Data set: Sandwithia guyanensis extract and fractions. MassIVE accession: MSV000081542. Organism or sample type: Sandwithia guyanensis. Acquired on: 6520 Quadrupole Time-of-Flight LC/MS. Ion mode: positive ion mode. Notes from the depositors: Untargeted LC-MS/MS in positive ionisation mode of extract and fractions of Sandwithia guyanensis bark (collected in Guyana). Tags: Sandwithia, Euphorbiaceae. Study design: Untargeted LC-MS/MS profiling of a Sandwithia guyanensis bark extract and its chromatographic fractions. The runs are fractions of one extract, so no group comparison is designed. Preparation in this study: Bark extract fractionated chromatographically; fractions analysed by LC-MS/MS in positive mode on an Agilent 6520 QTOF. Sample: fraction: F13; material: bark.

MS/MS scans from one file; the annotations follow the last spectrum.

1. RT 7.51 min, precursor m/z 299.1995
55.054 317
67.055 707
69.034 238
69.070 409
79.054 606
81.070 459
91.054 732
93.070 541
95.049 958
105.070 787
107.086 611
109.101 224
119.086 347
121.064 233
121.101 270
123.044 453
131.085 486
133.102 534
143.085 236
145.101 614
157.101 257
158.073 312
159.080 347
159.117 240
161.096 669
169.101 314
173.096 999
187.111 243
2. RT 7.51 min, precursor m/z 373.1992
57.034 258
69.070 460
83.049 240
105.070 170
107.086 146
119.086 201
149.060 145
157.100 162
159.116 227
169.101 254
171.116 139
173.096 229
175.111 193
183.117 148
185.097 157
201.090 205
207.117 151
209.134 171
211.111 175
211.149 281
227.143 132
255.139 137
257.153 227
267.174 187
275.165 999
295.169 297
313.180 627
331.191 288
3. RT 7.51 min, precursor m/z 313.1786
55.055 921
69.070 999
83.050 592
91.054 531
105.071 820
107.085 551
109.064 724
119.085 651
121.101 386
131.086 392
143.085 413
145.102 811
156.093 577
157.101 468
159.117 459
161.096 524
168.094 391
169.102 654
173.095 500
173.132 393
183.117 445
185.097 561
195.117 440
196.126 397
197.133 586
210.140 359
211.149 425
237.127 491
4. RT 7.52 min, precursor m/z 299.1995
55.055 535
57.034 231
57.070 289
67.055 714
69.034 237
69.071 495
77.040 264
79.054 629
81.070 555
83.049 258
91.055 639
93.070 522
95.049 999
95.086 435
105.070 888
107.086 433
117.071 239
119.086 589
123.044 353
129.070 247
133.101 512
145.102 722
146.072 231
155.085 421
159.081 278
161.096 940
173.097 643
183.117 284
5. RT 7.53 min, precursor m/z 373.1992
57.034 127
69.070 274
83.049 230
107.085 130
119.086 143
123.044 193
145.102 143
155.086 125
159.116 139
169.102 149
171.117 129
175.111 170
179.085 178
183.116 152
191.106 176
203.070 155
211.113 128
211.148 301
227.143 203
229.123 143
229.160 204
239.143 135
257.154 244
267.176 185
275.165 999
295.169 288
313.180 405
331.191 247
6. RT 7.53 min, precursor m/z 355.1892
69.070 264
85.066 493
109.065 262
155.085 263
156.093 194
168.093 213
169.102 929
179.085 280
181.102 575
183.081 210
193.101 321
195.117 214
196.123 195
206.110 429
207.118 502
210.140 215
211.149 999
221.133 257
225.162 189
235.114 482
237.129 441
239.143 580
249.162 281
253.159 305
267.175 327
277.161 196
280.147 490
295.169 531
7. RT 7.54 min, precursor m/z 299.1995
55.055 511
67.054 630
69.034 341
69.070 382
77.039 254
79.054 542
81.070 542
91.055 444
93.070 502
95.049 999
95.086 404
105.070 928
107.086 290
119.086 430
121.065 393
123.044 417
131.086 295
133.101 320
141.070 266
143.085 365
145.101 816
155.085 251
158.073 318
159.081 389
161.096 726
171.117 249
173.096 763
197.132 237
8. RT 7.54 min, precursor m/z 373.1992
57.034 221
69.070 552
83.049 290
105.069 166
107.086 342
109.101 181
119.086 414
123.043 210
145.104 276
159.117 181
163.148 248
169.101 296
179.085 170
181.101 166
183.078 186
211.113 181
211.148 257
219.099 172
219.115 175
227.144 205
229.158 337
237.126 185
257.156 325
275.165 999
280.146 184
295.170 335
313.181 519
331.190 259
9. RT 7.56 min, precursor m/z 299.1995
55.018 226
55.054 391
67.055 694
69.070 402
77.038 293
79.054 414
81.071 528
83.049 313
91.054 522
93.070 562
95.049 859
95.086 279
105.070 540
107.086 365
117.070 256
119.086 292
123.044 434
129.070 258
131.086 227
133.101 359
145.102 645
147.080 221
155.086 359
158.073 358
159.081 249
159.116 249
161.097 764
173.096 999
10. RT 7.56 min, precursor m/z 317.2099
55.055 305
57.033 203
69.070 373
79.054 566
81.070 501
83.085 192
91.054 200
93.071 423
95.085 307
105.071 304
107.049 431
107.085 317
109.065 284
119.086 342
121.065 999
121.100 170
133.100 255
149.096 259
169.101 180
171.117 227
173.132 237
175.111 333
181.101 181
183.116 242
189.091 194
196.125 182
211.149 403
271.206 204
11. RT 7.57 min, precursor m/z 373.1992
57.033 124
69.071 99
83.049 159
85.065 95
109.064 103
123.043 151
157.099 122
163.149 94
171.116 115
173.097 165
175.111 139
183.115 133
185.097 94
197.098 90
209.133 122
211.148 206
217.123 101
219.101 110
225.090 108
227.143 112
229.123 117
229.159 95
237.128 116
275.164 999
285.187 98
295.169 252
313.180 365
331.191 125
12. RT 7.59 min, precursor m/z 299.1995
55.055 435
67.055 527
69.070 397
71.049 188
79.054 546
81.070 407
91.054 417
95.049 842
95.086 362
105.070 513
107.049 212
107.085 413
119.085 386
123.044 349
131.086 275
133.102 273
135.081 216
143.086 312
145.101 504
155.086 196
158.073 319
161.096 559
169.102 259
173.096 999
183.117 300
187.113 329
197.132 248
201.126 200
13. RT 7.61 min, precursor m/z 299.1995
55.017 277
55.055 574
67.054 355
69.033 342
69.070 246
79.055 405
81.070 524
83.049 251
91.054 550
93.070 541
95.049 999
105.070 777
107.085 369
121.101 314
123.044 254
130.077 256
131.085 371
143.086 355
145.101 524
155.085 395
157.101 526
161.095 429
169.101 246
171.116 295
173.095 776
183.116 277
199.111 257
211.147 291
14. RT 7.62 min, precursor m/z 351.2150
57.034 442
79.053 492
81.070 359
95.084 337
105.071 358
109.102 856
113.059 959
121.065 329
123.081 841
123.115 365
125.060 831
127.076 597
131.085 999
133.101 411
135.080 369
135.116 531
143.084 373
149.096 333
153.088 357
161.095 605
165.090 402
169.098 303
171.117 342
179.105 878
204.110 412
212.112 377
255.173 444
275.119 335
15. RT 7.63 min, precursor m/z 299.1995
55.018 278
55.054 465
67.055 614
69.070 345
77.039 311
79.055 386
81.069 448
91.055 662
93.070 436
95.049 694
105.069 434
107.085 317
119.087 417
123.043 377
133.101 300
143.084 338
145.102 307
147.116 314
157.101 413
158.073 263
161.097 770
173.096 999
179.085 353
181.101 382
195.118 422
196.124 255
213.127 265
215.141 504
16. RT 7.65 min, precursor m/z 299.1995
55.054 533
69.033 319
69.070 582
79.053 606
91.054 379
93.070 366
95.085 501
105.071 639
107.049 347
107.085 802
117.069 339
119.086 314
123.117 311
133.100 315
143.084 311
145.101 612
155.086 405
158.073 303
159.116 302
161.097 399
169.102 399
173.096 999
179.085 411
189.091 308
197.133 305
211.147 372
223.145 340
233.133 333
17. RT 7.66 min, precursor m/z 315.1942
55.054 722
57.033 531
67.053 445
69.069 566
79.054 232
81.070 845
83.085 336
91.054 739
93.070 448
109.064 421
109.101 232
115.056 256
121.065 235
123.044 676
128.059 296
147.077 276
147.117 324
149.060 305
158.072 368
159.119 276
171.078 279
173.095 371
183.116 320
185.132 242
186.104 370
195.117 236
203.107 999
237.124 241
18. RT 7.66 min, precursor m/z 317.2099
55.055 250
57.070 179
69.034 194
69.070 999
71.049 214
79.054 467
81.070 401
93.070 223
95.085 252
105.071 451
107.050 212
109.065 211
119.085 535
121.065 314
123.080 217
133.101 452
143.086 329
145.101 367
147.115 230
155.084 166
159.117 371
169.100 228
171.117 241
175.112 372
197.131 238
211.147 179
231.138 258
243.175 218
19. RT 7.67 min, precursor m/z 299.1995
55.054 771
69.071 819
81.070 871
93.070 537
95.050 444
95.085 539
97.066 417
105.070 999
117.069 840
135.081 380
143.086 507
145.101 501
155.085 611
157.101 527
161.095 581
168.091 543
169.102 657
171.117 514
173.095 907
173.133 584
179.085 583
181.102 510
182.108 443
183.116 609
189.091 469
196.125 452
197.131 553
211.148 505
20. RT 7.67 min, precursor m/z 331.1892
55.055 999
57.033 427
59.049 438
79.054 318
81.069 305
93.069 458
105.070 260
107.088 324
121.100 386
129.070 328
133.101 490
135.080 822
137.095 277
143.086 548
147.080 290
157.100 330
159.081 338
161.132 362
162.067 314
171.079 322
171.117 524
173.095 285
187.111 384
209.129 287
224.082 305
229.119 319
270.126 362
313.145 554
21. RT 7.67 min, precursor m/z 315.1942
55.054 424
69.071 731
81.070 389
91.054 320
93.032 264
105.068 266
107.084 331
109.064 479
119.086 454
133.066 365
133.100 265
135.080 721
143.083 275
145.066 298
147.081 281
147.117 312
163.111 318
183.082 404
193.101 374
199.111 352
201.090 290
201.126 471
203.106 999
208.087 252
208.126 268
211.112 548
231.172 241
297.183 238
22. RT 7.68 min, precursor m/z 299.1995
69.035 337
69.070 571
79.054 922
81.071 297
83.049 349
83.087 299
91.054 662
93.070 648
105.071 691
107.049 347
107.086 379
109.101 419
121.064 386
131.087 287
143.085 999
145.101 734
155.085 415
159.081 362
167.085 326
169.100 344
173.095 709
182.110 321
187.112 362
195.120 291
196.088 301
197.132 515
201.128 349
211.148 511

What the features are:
1 (299.1995): Composition C20H27O2+; not identified further.
Peak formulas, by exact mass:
55.054 C4H7+
67.055 C5H7+
69.034 C4H5O+
69.070 C5H9+
79.054 C6H7+
81.070 C6H9+
91.054 C7H7+
93.070 C7H9+
95.049 C6H7O+
105.070 C8H9+
107.086 C8H11+
109.101 C8H13+
119.086 C9H11+
121.064 C8H9O+
121.101 C9H13+
123.044 C7H7O2+
131.085 C10H11+
133.102 C10H13+
143.085 C11H11+
145.101 C11H13+
157.101 C12H13+
158.073 C11H10O+•
159.080 C11H11O+
159.117 C12H15+
161.096 C11H13O+
169.101 C13H13+
173.096 C12H13O+
187.111 C13H15O+
2 (373.1992): Composition C22H29O5+; not identified further.
Peak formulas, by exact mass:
57.034 C3H5O+
69.070 C5H9+
83.049 C5H7O+
105.070 C8H9+
107.086 C8H11+
119.086 C9H11+
149.060 C9H9O2+
157.100 C12H13+
159.116 C12H15+
169.101 C13H13+
171.116 C13H15+
173.096 C12H13O+
175.111 C12H15O+
183.117 C14H15+
185.097 C13H13O+
201.090 C13H13O2+
207.117 C16H15+
211.111 C15H15O+
211.149 C16H19+
227.143 C16H19O+
255.139 C17H19O2+
257.153 C17H21O2+
267.174 C19H23O+
275.165 C17H23O3+ loss of C5H6O2
295.169 C20H23O2+ loss of C2H6O3
313.180 C20H25O3+ loss of C2H4O2
331.191 C20H27O4+ loss of C2H2O
3 (313.1786): Composition C20H25O3+; not identified further.
Peak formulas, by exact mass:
55.055 C4H7+
69.070 C5H9+
83.050 C5H7O+
91.054 C7H7+
105.071 C8H9+
107.085 C8H11+
109.064 C7H9O+
119.085 C9H11+
121.101 C9H13+
131.086 C10H11+
143.085 C11H11+
145.102 C11H13+
156.093 C12H12+•
157.101 C12H13+
159.117 C12H15+
161.096 C11H13O+
168.094 C13H12+•
169.102 C13H13+
173.132 C13H17+
183.117 C14H15+
185.097 C13H13O+
195.117 C15H15+
196.126 C15H16+•
197.133 C15H17+
210.140 C16H18+•
211.149 C16H19+
237.127 C17H17O+ loss of C3H8O2
4 (299.1995): Composition C20H27O2+; not identified further.
Peak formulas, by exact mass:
55.055 C4H7+
57.034 C3H5O+
57.070 C4H9+
67.055 C5H7+
69.034 C4H5O+
69.071 C5H9+
79.054 C6H7+
81.070 C6H9+
83.049 C5H7O+
91.055 C7H7+
93.070 C7H9+
95.049 C6H7O+
95.086 C7H11+
105.070 C8H9+
107.086 C8H11+
117.071 C9H9+
119.086 C9H11+
123.044 C7H7O2+
129.070 C10H9+
133.101 C10H13+
145.102 C11H13+
146.072 C10H10O+•
155.085 C12H11+
159.081 C11H11O+
161.096 C11H13O+
173.097 C12H13O+
183.117 C14H15+
5 (373.1992): Composition C22H29O5+; not identified further.
Peak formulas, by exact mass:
57.034 C3H5O+
69.070 C5H9+
83.049 C5H7O+
107.085 C8H11+
119.086 C9H11+
123.044 C7H7O2+
145.102 C11H13+
155.086 C12H11+
159.116 C12H15+
169.102 C13H13+
171.117 C13H15+
175.111 C12H15O+
179.085 C14H11+
191.106 C12H15O2+
203.070 C12H11O3+
211.148 C16H19+
227.143 C16H19O+
229.123 C15H17O2+
229.160 C16H21O+
239.143 C17H19O+
257.154 C17H21O2+
267.176 C19H23O+
275.165 C17H23O3+ loss of C5H6O2
295.169 C20H23O2+ loss of C2H6O3
313.180 C20H25O3+ loss of C2H4O2
331.191 C20H27O4+ loss of C2H2O
6 (355.1892): Composition C22H27O4+; not identified further.
Peak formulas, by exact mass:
69.070 C5H9+
85.066 C5H9O+
109.065 C7H9O+
155.085 C12H11+
156.093 C12H12+•
168.093 C13H12+•
169.102 C13H13+
179.085 C14H11+
181.102 C14H13+
183.081 C13H11O+
193.101 C15H13+
195.117 C15H15+
206.110 C16H14+•
210.140 C16H18+•
211.149 C16H19+
221.133 C17H17+
239.143 C17H19O+
253.159 C18H21O+
267.175 C19H23O+ loss of C3H4O3
280.147 C19H20O2+•
295.169 C20H23O2+ loss of C2H4O2
7 (299.1995): Composition C20H27O2+; not identified further.
Peak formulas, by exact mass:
55.055 C4H7+
67.054 C5H7+
69.034 C4H5O+
69.070 C5H9+
77.039 C6H5+
79.054 C6H7+
81.070 C6H9+
91.055 C7H7+
93.070 C7H9+
95.049 C6H7O+
95.086 C7H11+
105.070 C8H9+
107.086 C8H11+
119.086 C9H11+
121.065 C8H9O+
123.044 C7H7O2+
131.086 C10H11+
133.101 C10H13+
141.070 C11H9+
143.085 C11H11+
145.101 C11H13+
155.085 C12H11+
158.073 C11H10O+•
159.081 C11H11O+
161.096 C11H13O+
171.117 C13H15+
173.096 C12H13O+
197.132 C15H17+
8 (373.1992): Composition C22H29O5+; not identified further.
Peak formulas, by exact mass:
57.034 C3H5O+
69.070 C5H9+
83.049 C5H7O+
107.086 C8H11+
109.101 C8H13+
119.086 C9H11+
159.117 C12H15+
163.148 C12H19+
169.101 C13H13+
179.085 C14H11+
181.101 C14H13+
211.148 C16H19+
227.144 C16H19O+
229.158 C16H21O+
275.165 C17H23O3+ loss of C5H6O2
280.146 C19H20O2+•
295.170 C20H23O2+ loss of C2H6O3
313.181 C20H25O3+ loss of C2H4O2
331.190 C20H27O4+ loss of C2H2O
9 (299.1995): Composition C20H27O2+; not identified further.
Peak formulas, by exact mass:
55.018 C3H3O+
55.054 C4H7+
67.055 C5H7+
69.070 C5H9+
77.038 C6H5+
79.054 C6H7+
81.071 C6H9+
83.049 C5H7O+
91.054 C7H7+
93.070 C7H9+
95.049 C6H7O+
95.086 C7H11+
105.070 C8H9+
107.086 C8H11+
117.070 C9H9+
119.086 C9H11+
123.044 C7H7O2+
129.070 C10H9+
131.086 C10H11+
133.101 C10H13+
145.102 C11H13+
147.080 C10H11O+
155.086 C12H11+
158.073 C11H10O+•
159.081 C11H11O+
159.116 C12H15+
161.097 C11H13O+
173.096 C12H13O+
10 (317.2099): Likely formula C20H28O3 ([M+H]+, ion C20H29O3+).
Structure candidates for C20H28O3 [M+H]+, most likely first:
0.16 hydroxyretinoate, CC(C=CC1=C(C)C(O)CCC1(C)C)=CC=CC(C)=CC(=O)O
0.06 CC(C)c1ccc2c(c1)C(O)CC1C(C)(C(=O)O)CCCC21C
0.05 C=CC1(C)CC2CCC3C(C)(C(=O)O)CCCC3(C)C2=CC1=O
0.04 Hardwickic acid, CC1CCC2(C)C(C(=O)O)=CCCC2C1(C)CCc1ccoc1
0.03 CC(C)C1=CCC2C(=CCC3C(C)(C(=O)O)CCCC23C)C1=O
0.66 other
Peak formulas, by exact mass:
55.055 C4H7+
57.033 C3H5O+
69.070 C5H9+
79.054 C6H7+
81.070 C6H9+
83.085 C6H11+
91.054 C7H7+
93.071 C7H9+
95.085 C7H11+
105.071 C8H9+
107.049 C7H7O+
107.085 C8H11+
109.065 C7H9O+
119.086 C9H11+
121.065 C8H9O+
133.100 C10H13+
149.096 C10H13O+
169.101 C13H13+
171.117 C13H15+
173.132 C13H17+
183.116 C14H15+
189.091 C12H13O2+
196.125 C15H16+•
211.149 C16H19+
271.206 C19H27O+ loss of CH2O2
11 (373.1992): Composition C22H29O5+; not identified further.
Peak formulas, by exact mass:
57.033 C3H5O+
69.071 C5H9+
83.049 C5H7O+
85.065 C5H9O+
109.064 C7H9O+
123.043 C7H7O2+
163.149 C12H19+
173.097 C12H13O+
175.111 C12H15O+
185.097 C13H13O+
209.133 C16H17+
211.148 C16H19+
225.090 C15H13O2+
227.143 C16H19O+
229.123 C15H17O2+
229.159 C16H21O+
237.128 C17H17O+
275.164 C17H23O3+ loss of C5H6O2
295.169 C20H23O2+ loss of C2H6O3
313.180 C20H25O3+ loss of C2H4O2
331.191 C20H27O4+ loss of C2H2O
12 (299.1995): Composition C20H27O2+; not identified further.
Peak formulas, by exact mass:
55.055 C4H7+
67.055 C5H7+
69.070 C5H9+
71.049 C4H7O+
79.054 C6H7+
81.070 C6H9+
91.054 C7H7+
95.049 C6H7O+
95.086 C7H11+
105.070 C8H9+
107.049 C7H7O+
107.085 C8H11+
119.085 C9H11+
123.044 C7H7O2+
131.086 C10H11+
133.102 C10H13+
135.081 C9H11O+
143.086 C11H11+
145.101 C11H13+
155.086 C12H11+
158.073 C11H10O+•
161.096 C11H13O+
169.102 C13H13+
173.096 C12H13O+
183.117 C14H15+
187.113 C13H15O+
197.132 C15H17+
13 (299.1995): Composition C20H27O2+; not identified further.
Peak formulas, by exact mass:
55.017 C3H3O+
55.055 C4H7+
67.054 C5H7+
69.033 C4H5O+
69.070 C5H9+
79.055 C6H7+
81.070 C6H9+
83.049 C5H7O+
91.054 C7H7+
93.070 C7H9+
95.049 C6H7O+
105.070 C8H9+
107.085 C8H11+
121.101 C9H13+
123.044 C7H7O2+
130.077 C10H10+•
131.085 C10H11+
143.086 C11H11+
145.101 C11H13+
155.085 C12H11+
157.101 C12H13+
161.095 C11H13O+
169.101 C13H13+
171.116 C13H15+
199.111 C14H15O+
14 (351.2150): Composition C20H31O5+; not identified further.
Peak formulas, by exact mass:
57.034 C3H5O+
81.070 C6H9+
109.102 C8H13+
121.065 C8H9O+
123.081 C8H11O+
125.060 C7H9O2+
127.076 C7H11O2+
131.085 C10H11+
133.101 C10H13+
135.080 C9H11O+
135.116 C10H15+
149.096 C10H13O+
161.095 C11H13O+
165.090 C10H13O2+
171.117 C13H15+
15 (299.1995): Composition C20H27O2+; not identified further.
Peak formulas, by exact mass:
55.018 C3H3O+
55.054 C4H7+
67.055 C5H7+
69.070 C5H9+
77.039 C6H5+
79.055 C6H7+
81.069 C6H9+
91.055 C7H7+
93.070 C7H9+
95.049 C6H7O+
105.069 C8H9+
107.085 C8H11+
133.101 C10H13+
145.102 C11H13+
157.101 C12H13+
158.073 C11H10O+•
161.097 C11H13O+
173.096 C12H13O+
181.101 C14H13+
195.118 C15H15+
196.124 C15H16+•
213.127 C15H17O+ loss of C5H10O
16 (299.1995): Composition C20H27O2+; not identified further.
Peak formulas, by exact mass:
55.054 C4H7+
69.033 C4H5O+
69.070 C5H9+
79.053 C6H7+
91.054 C7H7+
93.070 C7H9+
95.085 C7H11+
105.071 C8H9+
107.049 C7H7O+
107.085 C8H11+
119.086 C9H11+
123.117 C9H15+
145.101 C11H13+
155.086 C12H11+
158.073 C11H10O+•
161.097 C11H13O+
169.102 C13H13+
173.096 C12H13O+
189.091 C12H13O2+
197.133 C15H17+
233.133 C18H17+ loss of C2H10O2
17 (315.1942): Composition C20H27O3+; not identified further.
Structure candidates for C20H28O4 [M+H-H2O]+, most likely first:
0.16 Carnosic acid, CC(C)c1cc2c(c(O)c1O)C1(C(=O)O)CCCC(C)(C)C1CC2
0.84 other
Peak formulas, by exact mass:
55.054 C4H7+
57.033 C3H5O+
67.053 C5H7+
69.069 C5H9+
79.054 C6H7+
81.070 C6H9+
83.085 C6H11+
91.054 C7H7+
93.070 C7H9+
109.064 C7H9O+
109.101 C8H13+
121.065 C8H9O+
123.044 C7H7O2+
147.117 C11H15+
149.060 C9H9O2+
158.072 C11H10O+•
173.095 C12H13O+
185.132 C14H17+
186.104 C13H14O+•
195.117 C15H15+
203.107 C13H15O2+
18 (317.2099): Likely formula C20H28O3 ([M+H]+, ion C20H29O3+).
Structure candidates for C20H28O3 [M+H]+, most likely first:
0.49 hydroxyretinoate, CC(C=CC1=C(C)C(O)CCC1(C)C)=CC=CC(C)=CC(=O)O
0.04 CC(C)=CCC1C(C)=CC=C(C=O)C1(C)C(=O)C=CC(C)(C)O
0.47 other
Peak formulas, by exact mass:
55.055 C4H7+
57.070 C4H9+
69.034 C4H5O+
69.070 C5H9+
71.049 C4H7O+
79.054 C6H7+
81.070 C6H9+
93.070 C7H9+
95.085 C7H11+
105.071 C8H9+
107.050 C7H7O+
109.065 C7H9O+
119.085 C9H11+
121.065 C8H9O+
123.080 C8H11O+
133.101 C10H13+
143.086 C11H11+
145.101 C11H13+
159.117 C12H15+
171.117 C13H15+
175.112 C12H15O+
231.138 C15H19O2+ loss of C5H10O
243.175 C17H23O+ loss of C3H6O2
19 (299.1995): Composition C20H27O2+; not identified further.
Peak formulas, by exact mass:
55.054 C4H7+
69.071 C5H9+
81.070 C6H9+
93.070 C7H9+
95.050 C6H7O+
95.085 C7H11+
97.066 C6H9O+
105.070 C8H9+
117.069 C9H9+
135.081 C9H11O+
143.086 C11H11+
145.101 C11H13+
155.085 C12H11+
157.101 C12H13+
161.095 C11H13O+
169.102 C13H13+
171.117 C13H15+
173.095 C12H13O+
173.133 C13H17+
181.102 C14H13+
189.091 C12H13O2+
196.125 C15H16+•
211.148 C16H19+ loss of C4H8O2
20 (331.1892): Composition C20H27O4+; not identified further.
Peak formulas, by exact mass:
55.055 C4H7+
57.033 C3H5O+
59.049 C3H7O+
79.054 C6H7+
81.069 C6H9+
93.069 C7H9+
105.070 C8H9+
129.070 C10H9+
133.101 C10H13+
135.080 C9H11O+
143.086 C11H11+
147.080 C10H11O+
159.081 C11H11O+
161.132 C12H17+
162.067 C10H10O2+•
171.117 C13H15+
270.126 C17H18O3+•
21 (315.1942): Composition C20H27O3+; not identified further.
Structure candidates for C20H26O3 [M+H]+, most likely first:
0.06 4-Oxoretinoic acid, CC(C=CC1=C(C)C(=O)CCC1(C)C)=CC=CC(C)=CC(=O)O
0.04 19-Oxo-all-trans-retinoic acid, CC(C=CC=C(C=O)C=CC1=C(C)CCCC1(C)C)=CC(=O)O
0.90 other
Peak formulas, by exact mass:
55.054 C4H7+
69.071 C5H9+
81.070 C6H9+
91.054 C7H7+
109.064 C7H9O+
119.086 C9H11+
135.080 C9H11O+
145.066 C10H9O+
147.081 C10H11O+
147.117 C11H15+
163.111 C11H15O+
199.111 C14H15O+
203.106 C13H15O2+
208.126 C16H16+•
211.112 C15H15O+
22 (299.1995): Composition C20H27O2+; not identified further.
Structure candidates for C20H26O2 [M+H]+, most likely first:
0.16 Norethindrone, C#CC1(O)CCC2C3CCC4=CC(=O)CCC4C3CCC21C
0.06 icosa-3,17-dien-9,11-diyne-2,19-dione, CC(=O)C=CCCCCC#CC#CCCCCC=CC(C)=O
0.05 CC(=O)C1=C(C=CC(C)=CC=CC(C)=CC=O)C(C)(C)CC1
0.03 4-oxoretinal, CC(C=CC=C(C)C=CC1=C(C)C(=O)CCC1(C)C)=CC=O
0.70 other
Peak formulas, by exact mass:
69.070 C5H9+
79.054 C6H7+
83.049 C5H7O+
91.054 C7H7+
93.070 C7H9+
107.049 C7H7O+
107.086 C8H11+
109.101 C8H13+
143.085 C11H11+
145.101 C11H13+
155.085 C12H11+
159.081 C11H11O+
167.085 C13H11+
169.100 C13H13+
187.112 C13H15O+
196.088 C14H12O+•
197.132 C15H17+
201.128 C14H17O+ loss of C6H10O
211.148 C16H19+ loss of C4H8O2
